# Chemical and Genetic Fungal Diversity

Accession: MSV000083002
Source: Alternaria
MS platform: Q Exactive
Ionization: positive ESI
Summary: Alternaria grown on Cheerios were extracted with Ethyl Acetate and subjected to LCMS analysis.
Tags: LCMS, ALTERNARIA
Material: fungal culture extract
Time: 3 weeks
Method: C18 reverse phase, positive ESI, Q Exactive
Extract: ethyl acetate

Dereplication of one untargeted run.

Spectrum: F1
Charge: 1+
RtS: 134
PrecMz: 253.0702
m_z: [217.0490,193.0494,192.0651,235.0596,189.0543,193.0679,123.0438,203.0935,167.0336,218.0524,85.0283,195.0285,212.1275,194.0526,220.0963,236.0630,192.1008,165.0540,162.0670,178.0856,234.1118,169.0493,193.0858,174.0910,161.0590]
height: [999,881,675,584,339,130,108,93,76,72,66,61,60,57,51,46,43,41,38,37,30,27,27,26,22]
Ion C12H13O6+, likely [M+H]+ of C12H12O6; structure open.
Peak formulas, by exact mass: 235.0596 = C12H11O5+ loss of H2O | 217.0490 = C12H9O4+ loss of 2 H2O | 195.0285 = C9H7O5+ loss of C3H6O | 193.0494 = C10H9O4+ loss of C2H4O2 | 189.0543 = C11H9O3+ loss of CH2O2 + H2O | 167.0336 = C8H7O4+ loss of C4H6O2 | 165.0540 = C9H9O3+ loss of C3H4O3 | 123.0438 = C7H7O2+ | 85.0283 = C4H5O2+

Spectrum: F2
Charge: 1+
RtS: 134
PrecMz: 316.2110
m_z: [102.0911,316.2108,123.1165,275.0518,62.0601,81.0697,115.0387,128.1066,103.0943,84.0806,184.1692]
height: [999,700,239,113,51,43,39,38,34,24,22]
Ion C16H30NO5+, likely [M+H]+ of C16H29NO5; structure open. Class: Fatty Acyls.
Peak formulas, by exact mass: 316.2108 = precursor | 123.1165 = C9H15+ | 102.0911 = C5H12NO+ | 81.0697 = C6H9+ | 62.0601 = C2H8NO+
Ranked candidates for C16H29NO5 [M+H]+: COC(=O)CCC(=O)OCCN1C(C)(C)CC(O)CC1(C)C 0.11 | CC1(C)CC(OC(=O)CCCC(=O)O)CC(C)(C)N1CCO (in silico) 0.03 | COC(=O)CCC(=O)OC1CC(C)(C)N(CCO)C(C)(C)C1 (in silico) 0.03 | none of these 0.83

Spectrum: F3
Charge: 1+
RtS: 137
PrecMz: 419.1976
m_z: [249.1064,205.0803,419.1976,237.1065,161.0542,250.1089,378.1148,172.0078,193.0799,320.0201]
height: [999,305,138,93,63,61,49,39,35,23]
Unknown.

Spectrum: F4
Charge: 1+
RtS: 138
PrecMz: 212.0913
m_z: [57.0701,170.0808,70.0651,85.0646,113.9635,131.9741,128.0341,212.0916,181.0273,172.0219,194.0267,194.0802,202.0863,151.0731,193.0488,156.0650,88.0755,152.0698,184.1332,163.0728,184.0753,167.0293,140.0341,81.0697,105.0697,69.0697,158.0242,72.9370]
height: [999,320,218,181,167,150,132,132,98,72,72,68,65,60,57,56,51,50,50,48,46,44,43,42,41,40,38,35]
Ion formula C10H14NO4+; adduct and structure open.
Peak formulas, by exact mass: 212.0916 = precursor | 194.0802 = C10H12NO3+ loss of H2O | 170.0808 = C8H12NO3+ loss of C2H2O | 156.0650 = C7H10NO3+ loss of C3H4O | 152.0698 = C8H10NO2+ loss of C2H4O2 | 140.0341 = C6H6NO3+ loss of C4H8O | 128.0341 = C5H6NO3+ loss of C5H8O | 105.0697 = C8H9+ | 88.0755 = C4H10NO+ | 85.0646 = C5H9O+ | 81.0697 = C6H9+ | 70.0651 = C4H8N+ | 57.0701 = C4H9+

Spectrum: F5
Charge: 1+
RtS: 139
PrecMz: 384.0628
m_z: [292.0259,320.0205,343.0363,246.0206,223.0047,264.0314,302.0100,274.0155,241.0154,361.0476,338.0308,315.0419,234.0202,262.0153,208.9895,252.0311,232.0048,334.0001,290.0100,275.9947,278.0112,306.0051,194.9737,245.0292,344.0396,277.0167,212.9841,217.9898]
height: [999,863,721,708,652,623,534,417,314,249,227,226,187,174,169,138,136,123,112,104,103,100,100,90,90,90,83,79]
No annotation.

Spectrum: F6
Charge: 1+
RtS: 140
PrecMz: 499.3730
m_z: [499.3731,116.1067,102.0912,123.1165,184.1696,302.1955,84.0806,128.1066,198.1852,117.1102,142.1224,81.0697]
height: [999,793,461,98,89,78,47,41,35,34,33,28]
Ion C27H51N2O6+, likely [M+H]+ of C27H50N2O6; structure open.
Peak formulas, by exact mass: 499.3731 = precursor | 302.1955 = C15H28NO5+ | 198.1852 = C12H24NO+ | 184.1696 = C11H22NO+ | 142.1224 = C8H16NO+ | 128.1066 = C7H14NO+ | 123.1165 = C9H15+ | 116.1067 = C6H14NO+ | 102.0912 = C5H12NO+ | 84.0806 = C5H10N+

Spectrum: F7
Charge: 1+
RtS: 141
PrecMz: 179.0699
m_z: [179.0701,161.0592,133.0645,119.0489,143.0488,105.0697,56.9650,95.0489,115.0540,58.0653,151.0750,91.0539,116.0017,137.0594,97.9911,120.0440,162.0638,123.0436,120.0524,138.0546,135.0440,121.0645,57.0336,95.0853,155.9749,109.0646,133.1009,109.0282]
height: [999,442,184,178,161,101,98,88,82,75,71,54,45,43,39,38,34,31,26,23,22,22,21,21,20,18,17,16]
Ion formula C10H11O3+; adduct and structure open.
Peak formulas, by exact mass: 179.0701 = precursor | 161.0592 = C10H9O2+ loss of H2O | 151.0750 = C9H11O2+ loss of CO | 143.0488 = C10H7O+ loss of 2 H2O | 137.0594 = C8H9O2+ loss of C2H2O | 135.0440 = C8H7O2+ loss of C2H4O | 133.0645 = C9H9O+ loss of CH2O2 | 123.0436 = C7H7O2+ loss of C3H4O | 121.0645 = C8H9O+ loss of C2H2O2 | 119.0489 = C8H7O+ loss of C2H4O2 | 115.0540 = C9H7+ loss of CH2O2 + H2O | 105.0697 = C8H9+ loss of C2H2O3 | 95.0853 = C7H11+ loss of C3O3 | 95.0489 = C6H7O+ loss of C4H4O2 | 91.0539 = C7H7+ loss of C3H4O3 | 57.0336 = C3H5O+

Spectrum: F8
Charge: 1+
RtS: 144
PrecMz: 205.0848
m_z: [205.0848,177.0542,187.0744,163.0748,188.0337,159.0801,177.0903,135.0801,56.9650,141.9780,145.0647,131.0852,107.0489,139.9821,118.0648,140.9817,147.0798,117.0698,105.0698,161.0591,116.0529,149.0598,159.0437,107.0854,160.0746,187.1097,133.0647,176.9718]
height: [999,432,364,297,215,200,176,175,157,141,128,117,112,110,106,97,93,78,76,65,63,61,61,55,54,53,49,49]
Ion formula C12H13O3+; adduct and structure open.
Peak formulas, by exact mass: 205.0848 = precursor | 187.0744 = C12H11O2+ loss of H2O | 177.0903 = C11H13O2+ loss of CO | 177.0542 = C10H9O3+ loss of C2H4 | 163.0748 = C10H11O2+ loss of C2H2O | 161.0591 = C10H9O2+ loss of C2H4O | 159.0801 = C11H11O+ loss of CH2O2 | 159.0437 = C10H7O2+ loss of C2H6O | 149.0598 = C9H9O2+ loss of C3H4O | 147.0798 = C10H11O+ loss of C2H2O2 | 145.0647 = C10H9O+ loss of C2H4O2 | 135.0801 = C9H11O+ loss of C3H2O2 | 133.0647 = C9H9O+ loss of C3H4O2 | 131.0852 = C10H11+ loss of C2H2O3 | 117.0698 = C9H9+ loss of C3H4O3 | 107.0854 = C8H11+ loss of C4H2O3 | 107.0489 = C7H7O+ loss of C5H6O2 | 105.0698 = C8H9+

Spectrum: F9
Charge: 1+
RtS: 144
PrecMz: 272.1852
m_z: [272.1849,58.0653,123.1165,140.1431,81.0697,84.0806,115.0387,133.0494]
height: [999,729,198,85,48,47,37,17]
Ion formula C14H26NO4+; adduct and structure open. Class: Fatty Acyls.
Peak formulas, by exact mass: 272.1849 = precursor | 140.1431 = C9H18N+ | 123.1165 = C9H15+ | 115.0387 = C5H7O3+ | 84.0806 = C5H10N+ | 81.0697 = C6H9+ | 58.0653 = C3H8N+

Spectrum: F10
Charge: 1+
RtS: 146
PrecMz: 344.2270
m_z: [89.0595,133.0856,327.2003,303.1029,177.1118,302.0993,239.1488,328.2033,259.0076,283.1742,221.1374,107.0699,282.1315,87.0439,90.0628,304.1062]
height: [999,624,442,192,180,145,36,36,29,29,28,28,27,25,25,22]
[M+NH4]+ of C14H30O8: heptaethylene glycol, OCCOCCOCCOCCOCCOCCOCCO. Class: Organooxygen compounds.
Peak formulas, by exact mass: 327.2003 = C14H31O8+ loss of NH3 | 177.1118 = C8H17O4+ (piece *CCOCCOCCOCCO) | 133.0856 = C6H13O3+ (piece *CCOCCOCCO) | 89.0595 = C4H9O2+ (piece *CCOCCO)
Ranked candidates for C14H30O8 [M+NH4]+: heptaethylene glycol, OCCOCCOCCOCCOCCOCCOCCO 0.95 | none of these 0.05

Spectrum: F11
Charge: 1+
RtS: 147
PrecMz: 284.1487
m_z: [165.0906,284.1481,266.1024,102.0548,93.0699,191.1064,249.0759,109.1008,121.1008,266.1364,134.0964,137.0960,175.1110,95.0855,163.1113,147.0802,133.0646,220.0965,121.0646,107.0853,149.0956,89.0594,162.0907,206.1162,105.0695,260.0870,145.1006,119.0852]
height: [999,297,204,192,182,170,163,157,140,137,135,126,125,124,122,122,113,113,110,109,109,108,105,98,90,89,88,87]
Ion formula C14H22NO5+; adduct and structure open.
Peak formulas, by exact mass: 284.1481 = precursor | 220.0965 = C12H14NO3+ loss of C2H8O2 | 206.1162 = C12H16NO2+ loss of C2H6O3 | 191.1064 = C12H15O2+ loss of C2H7NO3 | 175.1110 = C12H15O+ | 165.0906 = C10H13O2+ | 163.1113 = C11H15O+ | 162.0907 = C10H12NO+ | 149.0956 = C10H13O+ | 147.0802 = C10H11O+ | 145.1006 = C11H13+ | 137.0960 = C9H13O+ | 134.0964 = C9H12N+ | 133.0646 = C9H9O+ | 121.0646 = C8H9O+ | 119.0852 = C9H11+ | 109.1008 = C8H13+ | 107.0853 = C8H11+ | 105.0695 = C8H9+ | 102.0548 = C4H8NO2+ | 95.0855 = C7H11+ | 93.0699 = C7H9+ | 89.0594 = C4H9O2+

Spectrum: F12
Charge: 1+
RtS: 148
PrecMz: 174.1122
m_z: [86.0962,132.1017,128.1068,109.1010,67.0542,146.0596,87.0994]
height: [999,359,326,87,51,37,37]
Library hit: N-acetyl-l-leucine; C8H15NO3; [M+H]+; CC(=O)NC(CC(C)C)C(=O)O. A positional isomer or stereoisomer could give the same spectrum. (Organic acids and derivatives / Carboxylic acids and derivatives).
Peak formulas, by exact mass: 132.1017 = C6H14NO2+ loss of C2H2O | 128.1068 = C7H14NO+ loss of CH2O2 | 86.0962 = C5H12N+ loss of C3H4O3

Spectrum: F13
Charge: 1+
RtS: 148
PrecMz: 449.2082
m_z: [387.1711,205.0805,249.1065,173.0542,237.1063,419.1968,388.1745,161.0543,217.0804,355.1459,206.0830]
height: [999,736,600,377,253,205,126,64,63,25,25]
No confident match or formula.

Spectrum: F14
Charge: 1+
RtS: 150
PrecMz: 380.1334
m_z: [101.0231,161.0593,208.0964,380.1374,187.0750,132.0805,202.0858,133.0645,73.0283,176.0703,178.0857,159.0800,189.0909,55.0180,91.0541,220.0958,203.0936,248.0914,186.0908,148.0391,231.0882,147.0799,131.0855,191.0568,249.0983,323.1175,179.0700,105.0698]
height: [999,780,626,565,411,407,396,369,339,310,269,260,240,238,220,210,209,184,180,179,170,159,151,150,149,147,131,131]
Not annotated.

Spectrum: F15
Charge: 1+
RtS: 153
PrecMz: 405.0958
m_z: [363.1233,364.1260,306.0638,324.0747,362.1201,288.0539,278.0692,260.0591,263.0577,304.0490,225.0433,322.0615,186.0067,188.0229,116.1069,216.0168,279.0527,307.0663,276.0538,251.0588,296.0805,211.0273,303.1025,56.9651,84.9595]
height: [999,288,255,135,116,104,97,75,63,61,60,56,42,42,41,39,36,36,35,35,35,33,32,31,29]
Unknown.

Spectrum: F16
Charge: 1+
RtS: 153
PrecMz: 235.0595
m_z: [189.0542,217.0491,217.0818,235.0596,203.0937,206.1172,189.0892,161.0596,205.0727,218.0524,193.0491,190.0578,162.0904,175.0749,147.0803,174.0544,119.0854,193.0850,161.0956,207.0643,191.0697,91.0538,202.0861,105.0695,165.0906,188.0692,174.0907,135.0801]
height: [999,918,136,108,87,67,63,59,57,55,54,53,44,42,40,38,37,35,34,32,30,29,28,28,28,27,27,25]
Ion C12H11O5+, likely [M+H]+ of C12H10O5; structure open.
Peak formulas, by exact mass: 235.0596 = precursor | 217.0491 = C12H9O4+ loss of H2O | 193.0491 = C10H9O4+ loss of C2H2O | 189.0542 = C11H9O3+ loss of CH2O2 | 161.0596 = C10H9O2+ loss of C2H2O3 | 147.0803 = C10H11O+ loss of C2O4
Ranked candidates for C12H10O5 [M+H]+: Cc1cc(=O)c2c(CC(=O)O)cc(O)cc2o1 0.12 | Anhydrobrazilic Acid, COc1ccc2c(=O)c(CC(=O)O)coc2c1 0.08 | 6-acetyl-5,7-dihydroxy-2-methylchromen-4-one, CC(=O)c1c(O)cc2oc(C)cc(=O)c2c1O 0.04 | none of these 0.76

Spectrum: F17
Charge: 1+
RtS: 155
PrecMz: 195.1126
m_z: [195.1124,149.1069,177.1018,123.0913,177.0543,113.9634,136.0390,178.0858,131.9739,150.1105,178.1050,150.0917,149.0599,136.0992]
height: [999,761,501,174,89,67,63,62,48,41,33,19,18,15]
Ion formula C10H15N2O2+; adduct and structure open.
Peak formulas, by exact mass: 195.1124 = precursor | 178.0858 = C10H12NO2+ loss of NH3 | 177.1018 = C10H13N2O+ loss of H2O | 149.1069 = C9H13N2+ loss of CH2O2 | 136.0390 = C7H6NO2+ loss of C3H9N | 123.0913 = C7H11N2+ loss of C3H4O2
Ranked candidates for C10H14N2O2 [M+H]+: 3-ethyl-4-(1H-imidazol-5-ylmethyl)oxolan-2-one, CCC1C(=O)OCC1Cc1cnc[nH]1 0.11 | Laccarin, CC(O)=C1C(O)=NC2C1=NCCC2C 0.07 | 3-(4,5,6,7-tetrahydro-1H-benzimidazol-2-yl)propanoic acid, O=C(O)CCc1nc2c([nH]1)CCCC2 0.04 | none of these 0.78

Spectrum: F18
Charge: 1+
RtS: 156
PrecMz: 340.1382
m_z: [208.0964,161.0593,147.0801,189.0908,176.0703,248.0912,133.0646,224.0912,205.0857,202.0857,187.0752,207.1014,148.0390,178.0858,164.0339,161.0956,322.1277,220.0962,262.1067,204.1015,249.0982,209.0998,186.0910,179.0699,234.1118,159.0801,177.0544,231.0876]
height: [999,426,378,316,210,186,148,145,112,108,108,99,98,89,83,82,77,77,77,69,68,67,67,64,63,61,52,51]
Ion C16H22NO7+, likely [M+H]+ of C16H21NO7; structure open.
Peak formulas, by exact mass: 322.1277 = C16H20NO6+ loss of H2O | 262.1067 = C14H16NO4+ loss of C2H6O3 | 248.0912 = C13H14NO4+ loss of C3H8O3 | 234.1118 = C13H16NO3+ | 224.0912 = C11H14NO4+ | 220.0962 = C12H14NO3+ | 208.0964 = C11H14NO3+ | 207.1014 = C12H15O3+ | 205.0857 = C12H13O3+ | 204.1015 = C12H14NO2+ | 202.0857 = C12H12NO2+ | 189.0908 = C12H13O2+ | 187.0752 = C12H11O2+ | 186.0910 = C12H12NO+ | 179.0699 = C10H11O3+ | 178.0858 = C10H12NO2+ | 177.0544 = C10H9O3+ | 176.0703 = C10H10NO2+ | 164.0339 = C8H6NO3+ | 161.0956 = C11H13O+ | 161.0593 = C10H9O2+ | 159.0801 = C11H11O+ | 148.0390 = C8H6NO2+ | 147.0801 = C10H11O+ | 133.0646 = C9H9O+

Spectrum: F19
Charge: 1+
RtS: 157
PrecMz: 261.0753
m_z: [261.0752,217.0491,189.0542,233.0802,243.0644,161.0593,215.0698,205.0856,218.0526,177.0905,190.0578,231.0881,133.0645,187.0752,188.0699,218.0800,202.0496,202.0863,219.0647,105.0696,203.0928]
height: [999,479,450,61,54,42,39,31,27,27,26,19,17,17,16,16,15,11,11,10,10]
Ion formula C14H13O5+; adduct and structure open.
Peak formulas, by exact mass: 261.0752 = precursor | 243.0644 = C14H11O4+ loss of H2O | 233.0802 = C13H13O4+ loss of CO | 217.0491 = C12H9O4+ loss of C2H4O | 215.0698 = C13H11O3+ loss of CH2O2 | 205.0856 = C12H13O3+ loss of C2O2 | 189.0542 = C11H9O3+ loss of C3H4O2 | 177.0905 = C11H13O2+ loss of C3O3 | 161.0593 = C10H9O2+

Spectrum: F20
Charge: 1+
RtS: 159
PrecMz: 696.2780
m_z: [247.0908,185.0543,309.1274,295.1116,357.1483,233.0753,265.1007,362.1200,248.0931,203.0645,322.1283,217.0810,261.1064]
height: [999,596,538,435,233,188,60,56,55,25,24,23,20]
No confident match or formula.

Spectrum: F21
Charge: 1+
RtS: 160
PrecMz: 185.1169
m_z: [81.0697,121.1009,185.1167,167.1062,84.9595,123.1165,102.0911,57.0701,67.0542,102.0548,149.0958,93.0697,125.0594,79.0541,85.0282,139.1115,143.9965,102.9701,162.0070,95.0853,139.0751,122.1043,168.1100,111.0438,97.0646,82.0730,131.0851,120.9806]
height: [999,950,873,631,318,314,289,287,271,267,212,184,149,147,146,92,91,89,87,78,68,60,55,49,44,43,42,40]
Ion formula C10H17O3+; adduct and structure open.
Peak formulas, by exact mass: 185.1167 = precursor | 167.1062 = C10H15O2+ loss of H2O | 149.0958 = C10H13O+ loss of 2 H2O | 139.1115 = C9H15O+ loss of CH2O2 | 139.0751 = C8H11O2+ loss of C2H6O | 131.0851 = C10H11+ loss of 3 H2O | 125.0594 = C7H9O2+ loss of C3H8O | 123.1165 = C9H15+ loss of CH2O3 | 111.0438 = C6H7O2+ loss of C4H10O | 97.0646 = C6H9O+ loss of C4H8O2 | 95.0853 = C7H11+ loss of C3H6O3 | 93.0697 = C7H9+ loss of C3H8O3 | 85.0282 = C4H5O2+ | 81.0697 = C6H9+ | 79.0541 = C6H7+ | 67.0542 = C5H7+ | 57.0701 = C4H9+

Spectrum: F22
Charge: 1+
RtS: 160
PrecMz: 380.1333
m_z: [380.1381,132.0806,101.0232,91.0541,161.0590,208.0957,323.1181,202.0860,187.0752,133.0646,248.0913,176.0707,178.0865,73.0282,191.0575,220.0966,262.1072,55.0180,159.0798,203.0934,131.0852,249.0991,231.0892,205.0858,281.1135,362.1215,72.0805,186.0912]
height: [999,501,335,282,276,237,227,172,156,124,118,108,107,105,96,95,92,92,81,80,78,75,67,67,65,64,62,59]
Unknown.
